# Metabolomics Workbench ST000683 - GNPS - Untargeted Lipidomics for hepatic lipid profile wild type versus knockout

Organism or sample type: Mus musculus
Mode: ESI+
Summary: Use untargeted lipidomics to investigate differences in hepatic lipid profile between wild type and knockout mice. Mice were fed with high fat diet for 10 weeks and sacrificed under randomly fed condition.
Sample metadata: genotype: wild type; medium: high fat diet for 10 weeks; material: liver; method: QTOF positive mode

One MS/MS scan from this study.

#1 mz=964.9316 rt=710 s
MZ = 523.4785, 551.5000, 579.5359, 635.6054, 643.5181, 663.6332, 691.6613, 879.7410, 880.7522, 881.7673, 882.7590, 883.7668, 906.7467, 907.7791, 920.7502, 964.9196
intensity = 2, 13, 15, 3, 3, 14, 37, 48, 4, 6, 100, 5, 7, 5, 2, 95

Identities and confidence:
1 (964.9316): Lipid: TG 58:0 (C61H118O6, [M+NH4]+). Only the total of carbons and double bonds is known.
